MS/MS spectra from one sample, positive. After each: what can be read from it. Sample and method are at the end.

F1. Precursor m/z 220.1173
56.9653  9 | 60.0448  38 [C2H6NO+] | 67.0545  8 [C5H7+] | 72.0446  9 [C3H6NO+] | 81.0700  13 [C6H9+] | 83.0493  8 [C5H7O+] | 85.0284  10 [C4H5O2+] | 85.0648  13 [C5H9O+] |
86.0965  25 [C5H12N+] | 90.0550  95 [C3H8NO2+] | 95.0491  12 [C6H7O+] | 95.0856  12 [C7H11+] | 97.0648  10 [C6H9O+] | 98.0237  8 [C4H4NO2+] | 103.0755  8 [C5H11O2+] | 109.0647  14 [C7H9O+] |
116.0341  15 [C4H6NO3+] | 121.0648  24 [C8H9O+ (loss of CH9NO4)] | 123.0802  9 | 124.0759  12 [C7H10NO+ (loss of C2H8O4)] | 125.0597  21 [C7H9O2+ (loss of C2H9NO3)] | 127.0755  11 [C7H11O2+ (loss of C2H7NO3)] | 132.1018  29 [C6H14NO2+ (loss of C3H4O3)] | 139.0753  32 [C8H11O2+ (loss of CH7NO3)] |
141.0552  10 [C7H9O3+ (loss of C2H9NO2)] | 143.0703  30 [C7H11O3+ (loss of C2H7NO2)] | 149.0596  25 [C9H9O2+ (loss of H9NO3)] | 155.1065  10 | 167.0702  34 [C9H11O3+ (loss of 2 H2O + NH3)] | 173.1285  18 | 175.0276  12 | 184.0966  21 [C9H14NO3+ (loss of 2 H2O)] |
185.0809  100 [C9H13O4+ (loss of H2O + NH3)] | 202.1070  32 [C9H16NO4+ (loss of H2O)] | 203.0916  20 [C9H15O5+ (loss of NH3)] | 220.1170  21 [precursor]
Annotation: Likely formula C9H17NO5 ([M+H]+, ion C9H18NO5+). Observed at 37 s.

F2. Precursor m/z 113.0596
56.9652  3 | 57.0340  3 | 65.0389  2 | 67.0546  23 [C5H7+ (loss of CH2O2)] | 70.0654  8 | 71.0494  100 [C4H7O+ (loss of C2H2O)] | 72.9374  21 | 83.0493  4 |
85.0649  25 [C5H9O+ (loss of CO)] | 90.9476  9 | 91.0573  2 | 95.0491  10 [C6H7O+ (loss of H2O)] | 95.0855  4 | 96.0443  2 | 113.0596  16 [precursor]
Annotation: Ion formula C6H9O2+; adduct and structure open. May be an in-source fragment. Observed at 38 s.

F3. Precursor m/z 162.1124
56.9653  5 | 79.0542  2 | 80.9451  3 | 81.0700  11 [C6H9+ (loss of CH7NO3)] | 84.9598  23 | 85.0285  10 [C4H5O2+ (loss of C3H11NO)] | 85.0649  3 | 99.0805  2 |
102.9702  5 | 109.0648  6 [C7H9O+ (loss of 2 H2O + NH3)] | 115.0754  3 | 116.9659  8 | 120.9808  3 | 127.0753  100 [C7H11O2+ (loss of H2O + NH3)] | 128.0785  3 | 130.0462  5 |
131.0492  3 | 135.0804  2 | 138.9856  2 | 139.9820  19 | 145.0857  4 [C7H13O3+ (loss of NH3)]
Annotation: Likely formula C7H12O3 ([M+NH4]+, ion C7H16NO3+). Observed at 39 s.
Possible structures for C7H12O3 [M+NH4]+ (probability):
5-(2-hydroxypropyl)oxolan-2-one, CC(O)CC1CCC(=O)O1 (24%)
3-(oxolan-2-yl)propanoic acid, O=C(O)CCC1CCCO1 (4%)
none of these (72%)

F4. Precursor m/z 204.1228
55.0183  5 [C3H3O+] | 56.9653  3 | 72.0810  3 | 73.0287  4 | 79.0543  4 | 81.0700  39 [C6H9+] | 83.0494  4 | 85.0649  3 |
86.0965  11 | 95.0855  11 [C7H11+] | 97.0648  10 [C6H9O+] | 99.0441  3 | 99.0804  17 [C6H11O+] | 101.0597  4 | 107.0855  4 [C8H11+ (loss of CH7NO4)] | 109.0648  52 [C7H9O+ (loss of C2H9NO3)] |
110.0679  3 | 111.0441  4 [C6H7O2+ (loss of C3H11NO2)] | 111.0804  3 | 113.0960  9 [C7H13O+ (loss of C2H5NO3)] | 121.0646  4 | 123.0804  20 | 125.0596  5 [C7H9O2+ (loss of C2H9NO2)] | 125.0959  7 |
127.0753  36 [C7H11O2+ (loss of C2H7NO2)] | 132.1019  13 | 139.0755  4 | 141.0909  100 [C8H13O2+ (loss of CH5NO2)] | 149.0598  3 | 151.0754  16 [C9H11O2+ (loss of 2 H2O + NH3)] | 155.1067  8 | 167.0697  3 |
167.1067  4 | 169.0860  75 [C9H13O3+ (loss of H2O + NH3)] | 185.0813  3 | 187.0965  31 [C9H15O4+ (loss of NH3)]
Annotation: Ion formula C9H18NO4+; adduct and structure open. Observed at 40 s.

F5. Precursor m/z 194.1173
55.0546  4 [C4H7+] | 56.9653  8 | 58.0656  5 [C3H8N+] | 59.0495  4 [C3H7O+] | 70.0654  7 [C4H8N+] | 79.0542  4 [C6H7+] | 81.0700  9 [C6H9+] | 89.0596  9 |
91.0541  4 [C7H7+] | 93.0700  6 [C7H9+] | 95.0491  6 [C6H7O+ (loss of C5H9NO)] | 95.0856  6 [C7H11+ (loss of C4H5NO2)] | 97.0646  4 [C6H9O+ (loss of C5H7NO)] | 105.0697  6 [C8H9+ (loss of C3H7NO2)] | 107.0492  6 [C7H7O+ (loss of C4H9NO)] | 107.0855  6 [C8H11+ (loss of C3H5NO2)] |
109.0649  4 [C7H9O+ (loss of C4H7NO)] | 117.0382  3 | 121.0648  4 [C8H9O+ (loss of C3H7NO)] | 121.1013  5 | 123.0802  4 | 131.0852  4 [C10H11+ (loss of CH5NO2)] | 133.0646  7 [C9H9O+ (loss of C2H7NO)] | 135.0439  21 [C8H7O2+ (loss of C3H9N)] |
135.0804  7 | 136.0753  5 [C8H10NO+ (loss of C3H6O)] | 141.0907  4 [C8H13O2+ (loss of C3H3N)] | 148.0756  4 [C9H10NO+ (loss of C2H6O)] | 148.1115  6 [C10H14N+ (loss of CH2O2)] | 149.0602  6 [C9H9O2+ (loss of C2H7N)] | 149.0966  7 | 153.0544  4 |
176.0704  7 | 176.1067  15 [C11H14NO+ (loss of H2O)] | 189.0429  4 | 194.1173  100 [precursor]
Annotation: Ion formula C11H16NO2+; adduct and structure open. Observed at 41 s.

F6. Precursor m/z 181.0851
55.0184  9 [C3H3O+] | 56.9653  18 | 67.0546  8 [C5H7+] | 71.0495  13 [C4H7O+] | 79.0543  11 [C6H7+] | 81.0700  15 [C6H9+] | 83.0492  9 [C5H7O+ (loss of C5H6O2)] | 85.0285  9 [C4H5O2+ (loss of C6H8O)] |
91.0543  11 [C7H7+ (loss of C3H6O3)] | 93.0699  34 [C7H9+ (loss of C3H4O3)] | 95.0491  42 [C6H7O+ (loss of C4H6O2)] | 95.0857  9 [C7H11+ (loss of C3H2O3)] | 97.0649  17 [C6H9O+ (loss of C4H4O2)] | 99.0441  68 [C5H7O2+ (loss of C5H6O)] | 107.0855  30 [C8H11+ (loss of C2H2O3)] | 109.0648  21 [C7H9O+ (loss of C3H4O2)] |
111.0441  13 [C6H7O2+ (loss of C4H6O)] | 111.0803  14 [C7H11O+ (loss of C3H2O2)] | 111.9683  18 | 117.0384  8 | 117.0699  12 [C9H9+ (loss of CH2O2 + H2O)] | 119.0491  9 [C8H7O+ (loss of C2H6O2)] | 121.0648  53 [C8H9O+ (loss of C2H4O2)] | 121.1012  17 |
123.0437  31 [C7H7O2+ (loss of C3H6O)] | 129.9790  9 | 135.0804  100 | 136.0754  18 | 137.0598  33 [C8H9O2+ (loss of C2H4O)] | 139.0754  31 [C8H11O2+ (loss of C2H2O)] | 151.0755  9 [C9H11O2+ (loss of CH2O)] | 163.0753  73 [C10H11O2+ (loss of H2O)] |
163.1229  14 | 164.0696  16 | 164.1070  24 | 181.0849  89 [precursor]
Annotation: Ion formula C10H13O3+; adduct and structure open. Observed at 42 s.

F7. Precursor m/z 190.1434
55.0547  18 [C4H7+] | 56.9652  29 | 67.0547  15 [C5H7+] | 69.0703  24 [C5H9+] | 81.0699  28 [C6H9+] | 83.0491  13 [C5H7O+] | 83.0855  18 [C6H11+] | 85.0650  20 [C5H9O+] |
86.0965  63 [C5H12N+] | 95.0491  34 [C6H7O+ (loss of C3H13NO2)] | 95.0856  13 [C7H11+ (loss of C2H9NO3)] | 97.0649  14 [C6H9O+ (loss of C3H11NO2)] | 97.1012  39 [C7H13+ (loss of C2H7NO3)] | 107.0856  22 [C8H11+ (loss of CH9NO3)] | 109.0646  18 [C7H9O+ (loss of C2H11NO2)] | 111.0441  15 |
111.0803  20 [C7H11O+ (loss of C2H9NO2)] | 113.0597  24 [C6H9O2+ (loss of C3H11NO)] | 125.0599  13 | 125.0959  28 | 127.0754  18 [C7H11O2+ (loss of C2H9NO)] | 130.0650  19 | 130.1228  30 [C7H16NO+ (loss of C2H4O2)] | 132.1019  34 [C6H14NO2+ (loss of C3H6O)] |
135.0803  13 | 137.0592  26 | 139.9824  24 | 143.1177  26 | 144.1384  100 [C8H18NO+ (loss of CH2O2)] | 149.0963  14 | 153.0911  15 | 155.0698  18 |
162.0554  36 | 167.9767  35 | 173.0806  15 | 190.1436  16 [precursor]
Annotation: Likely formula C9H19NO3 ([M+H]+, ion C9H20NO3+). Class: Carboxylic acids and derivatives. Observed at 43 s.
Possible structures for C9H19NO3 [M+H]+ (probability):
CC(C)CC(NC(C)CO)C(=O)O (21%)
CCC(C)C(NC(C)CO)C(=O)O (21%)
none of these (58%)

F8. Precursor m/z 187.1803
55.9348  3 | 56.9652  4 | 57.0704  15 [C4H9+] | 67.0546  3 | 69.0702  3 | 71.0494  4 [C4H7O+] | 79.0544  4 [C6H7+] | 81.0700  45 [C6H9+] |
85.0649  12 [C5H9O+] | 86.0965  100 [C5H12N+] | 95.0492  3 | 95.0856  17 [C7H11+ (loss of C3H12N2O)] | 97.0648  8 [C6H9O+ (loss of C4H14N2)] | 99.0441  4 | 99.0804  33 [C6H11O+ (loss of C4H12N2)] | 103.1229  11 [C5H15N2+ (loss of C5H8O)] |
105.0698  4 | 109.0648  25 | 111.0441  4 | 113.0962  3 | 114.0915  4 | 123.0804  27 | 125.0595  2 | 127.0390  2 |
127.0753  25 | 128.1070  9 [C7H14NO+ (loss of C3H9N)] | 141.0909  61 | 142.0952  3 | 144.0258  4 | 145.1335  11 [C7H17N2O+ (loss of C3H6)] | 151.0753  12 | 153.0309  8 |
163.9404  3 | 169.0859  17 | 170.1539  40 [C10H20NO+ (loss of NH3)] | 187.1803  62 [precursor]
Annotation: Likely formula C10H22N2O ([M+H]+, ion C10H23N2O+). Observed at 43 s.

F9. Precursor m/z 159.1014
55.0183  3 | 55.9349  3 | 71.0494  10 [C4H7O+ (loss of C4H8O2)] | 81.0700  9 [C6H9+ (loss of C2H6O3)] | 95.0491  4 | 95.0855  11 [C7H11+ (loss of CH2O2 + H2O)] | 97.0648  100 [C6H9O+ (loss of C2H6O2)] | 98.0681  4 |
99.0440  3 | 113.0596  16 [C6H9O2+ (loss of C2H6O)] | 113.9637  8 | 123.0804  9 | 128.9506  3 | 131.9742  4 | 141.0545  7 | 141.0909  40 [C8H13O2+ (loss of H2O)] |
146.9612  2
Annotation: Likely formula C8H14O3 ([M+H]+, ion C8H15O3+). Observed at 46 s.

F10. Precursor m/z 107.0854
53.0391  3 | 56.9653  9 | 65.0390  7 [C5H5+ (loss of C3H6)] | 67.0546  9 [C5H7+ (loss of C3H4)] | 79.0544  89 [C6H7+ (loss of C2H4)] | 80.0496  2 | 80.0578  4 | 87.0040  4 |
91.0542  100 [C7H7+ (loss of CH4)] | 95.0491  14 | 97.0077  2 | 105.0451  2 | 105.0699  44 | 107.0855  80 [precursor]
Annotation: Ion formula C8H11+; adduct and structure open. Observed at 47 s.
Possible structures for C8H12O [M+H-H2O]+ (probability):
2,5-dimethylcyclohexa-2,4-dien-1-ol, CC1=CC=C(C)C(O)C1 (7%)
1,5-dimethylcyclohexa-2,4-dien-1-ol, CC1=CC=CC(C)(O)C1 (6%)
1,4-dimethylcyclohexa-2,4-dien-1-ol, CC1=CCC(C)(O)C=C1 (5%)
none of these (82%)

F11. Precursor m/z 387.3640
57.0704  19 [C4H9+] | 69.0702  44 [C5H9+] | 71.0858  31 [C5H11+] | 81.0702  58 [C6H9+] | 83.0858  33 [C6H11+] | 85.1014  15 [C6H13+] | 89.0599  35 | 93.0699  15 [C7H9+] |
95.0857  80 [C7H11+] | 97.1012  14 [C7H13+] | 107.0854  47 [C8H11+] | 109.1012  62 [C8H13+] | 111.1166  16 [C8H15+] | 121.1010  38 | 123.1168  35 [C9H15+] | 133.0857  11 |
133.1013  31 | 135.1169  66 | 137.1321  16 [C10H17+] | 140.0681  48 | 147.1168  54 [C11H15+] | 149.1322  16 [C11H17+] | 151.1481  12 [C11H19+] | 161.1328  71 [C12H17+] |
173.1320  11 [C13H17+] | 175.1487  18 [C13H19+] | 189.1638  16 [C14H21+] | 201.1634  19 [C15H21+] | 203.0222  15 | 203.1784  14 [C15H23+] | 215.0585  15 | 215.1798  12 [C16H23+] |
229.1953  17 [C17H25+] | 243.2088  15 | 245.0325  11 | 369.3523  100 [C27H45+ (loss of H2O)]
Annotation: Likely formula C27H46O ([M+H]+, ion C27H47O+). Class: Steroids and steroid derivatives. Observed at 47 s.
Possible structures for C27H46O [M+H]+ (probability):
Cholestan-3-One, CC(C)CCCC(C)C1CCC2C3CCC4CC(=O)CCC4(C)C3CCC12C (17%)
CC(C)CCCC(C)C1CCC2C3CCC4CC(O)CCC45CC35CCC12C (5%)
none of these (78%)

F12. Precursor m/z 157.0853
55.0183  7 [C3H3O+] | 55.0547  3 | 56.9652  4 | 69.0702  5 [C5H9+ (loss of C3H4O3)] | 71.0494  3 | 79.0544  3 | 83.0856  3 | 87.0441  4 [C4H7O2+ (loss of C4H6O)] |
93.0699  7 [C7H9+ (loss of CH2O2 + H2O)] | 95.0492  2 | 95.0855  2 | 97.0076  3 | 97.0284  3 | 97.0648  100 [C6H9O+ (loss of C2H4O2)] | 98.0681  3 | 99.0440  8 [C5H7O2+ (loss of C3H6O)] |
106.9918  3 | 111.0441  7 [C6H7O2+ (loss of C2H6O)] | 111.0804  29 [C7H11O+ (loss of CH2O2)] | 112.0756  3 | 121.0648  2 | 125.0025  7 | 139.0753  33 [C8H11O2+ (loss of H2O)] | 157.0857  16 [precursor]
Annotation: Ion formula C8H13O3+; adduct and structure open. Observed at 48 s.

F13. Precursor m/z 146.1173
55.0547  6 [C4H7+ (loss of C3H9NO2)] | 56.9653  9 | 71.0494  4 | 72.0810  5 [C4H10N+ (loss of C3H6O2)] | 81.0700  6 [C6H9+ (loss of CH7NO2)] | 83.0494  2 | 83.0857  4 | 84.9597  2 |
85.0286  4 | 85.0649  3 | 86.0966  2 | 86.9559  2 | 99.0440  2 | 99.0805  5 [C6H11O+ (loss of CH5NO)] | 100.0757  3 | 100.1121  100 [C6H14N+ (loss of CH2O2)] |
101.0597  5 [C5H9O2+ (loss of C2H7N)] | 101.1155  4 | 118.0652  3 | 119.0857  3 | 122.0192  19 | 123.0222  2 | 123.9645  4 | 124.0149  6 |
127.0753  8 | 137.0234  2
Annotation: Ion formula C7H16NO2+; adduct and structure open. Class: Carboxylic acids and derivatives. Observed at 49 s.

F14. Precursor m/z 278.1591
81.0702  30 [C6H9+] | 83.0494  19 [C5H7O+] | 85.0649  18 [C5H9O+] | 93.0697  14 [C7H9+] | 95.0492  38 [C6H7O+] | 95.0855  37 [C7H11+] | 99.0441  39 [C5H7O2+] | 99.0805  14 [C6H11O+] |
107.0856  34 [C8H11+] | 109.0649  17 [C7H9O+] | 111.0805  35 [C7H11O+] | 116.0706  32 | 123.0441  38 [C7H7O2+] | 123.0804  32 | 125.0596  31 [C7H9O2+] | 125.0959  19 |
127.0752  14 [C7H11O2+] | 136.0753  32 | 137.0601  16 [C8H9O2+] | 137.0958  17 [C9H13O+] | 149.0237  31 [C8H5O3+] | 151.0758  15 [C9H11O2+] | 155.0704  19 | 161.0966  17 [C11H13O+] |
165.0912  60 [C10H13O2+] | 167.0702  18 [C9H11O3+] | 179.1070  50 [C11H15O2+ (loss of CH9NO4)] | 183.1013  58 [C10H15O3+ (loss of C2H9NO3)] | 195.1015  47 [C11H15O3+ (loss of CH9NO3)] | 197.1176  17 [C11H17O3+ (loss of CH7NO3)] | 206.0689  14 | 207.1018  75 [C12H15O3+ (loss of H9NO3)] |
215.0587  18 | 225.1122  100 [C12H17O4+ (loss of 2 H2O + NH3)] | 243.1239  82 [C12H19O5+ (loss of H2O + NH3)] | 260.1656  15
Annotation: Ion formula C12H24NO6+; adduct and structure open. Observed at 49 s.

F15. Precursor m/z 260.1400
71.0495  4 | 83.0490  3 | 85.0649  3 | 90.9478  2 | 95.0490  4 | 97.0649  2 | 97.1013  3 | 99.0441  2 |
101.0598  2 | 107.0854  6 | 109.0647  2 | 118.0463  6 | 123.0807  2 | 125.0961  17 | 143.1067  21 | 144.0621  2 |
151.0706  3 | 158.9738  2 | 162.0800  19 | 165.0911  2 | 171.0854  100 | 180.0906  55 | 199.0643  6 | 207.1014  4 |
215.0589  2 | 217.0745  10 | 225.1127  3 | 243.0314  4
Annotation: Unassigned. Observed at 52 s.

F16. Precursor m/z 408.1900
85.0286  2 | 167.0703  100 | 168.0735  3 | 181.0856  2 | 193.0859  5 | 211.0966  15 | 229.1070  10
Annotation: No annotation. Observed at 53 s.

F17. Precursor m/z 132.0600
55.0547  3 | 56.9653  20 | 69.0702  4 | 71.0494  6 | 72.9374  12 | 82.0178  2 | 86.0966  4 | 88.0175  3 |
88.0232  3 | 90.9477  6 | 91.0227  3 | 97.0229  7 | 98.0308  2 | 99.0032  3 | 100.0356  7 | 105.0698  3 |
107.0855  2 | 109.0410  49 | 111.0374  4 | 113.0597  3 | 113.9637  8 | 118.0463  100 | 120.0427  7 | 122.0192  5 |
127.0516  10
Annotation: No annotation. Observed at 55 s.

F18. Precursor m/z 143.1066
55.0547  15 [C4H7+ (loss of C4H8O2)] | 57.0704  11 [C4H9+ (loss of C4H6O2)] | 59.0496  3 | 67.0546  5 [C5H7+ (loss of C3H8O2)] | 69.0338  8 [C4H5O+ (loss of C4H10O)] | 69.0702  3 | 71.0494  100 [C4H7O+ (loss of C4H8O)] | 72.0528  2 |
73.0650  14 [C4H9O+ (loss of C4H6O)] | 79.0544  4 | 81.0700  5 [C6H9+ (loss of C2H6O2)] | 83.0493  9 [C5H7O+ (loss of C3H8O)] | 83.0856  13 [C6H11+ (loss of C2H4O2)] | 84.9598  2 | 85.0649  55 [C5H9O+ (loss of C3H6O)] | 97.0648  2 |
97.1012  23 [C7H13+ (loss of CH2O2)] | 107.0855  55 [C8H11+ (loss of 2 H2O)] | 108.0888  3 | 125.0960  40 | 126.0994  2 | 143.1066  14 [precursor]
Annotation: Ion formula C8H15O2+; adduct and structure open. Possibly an in-source product of F15. Observed at 55 s.

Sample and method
Species: Homo sapiens
MS platform: Q Exactive
Material: feces
Clinical group: healthy
Extract: ethanol-water (9:1)
Method: C18 positive ESI, Q Exactive
Dataset: Amerindians UrbanizationGradient
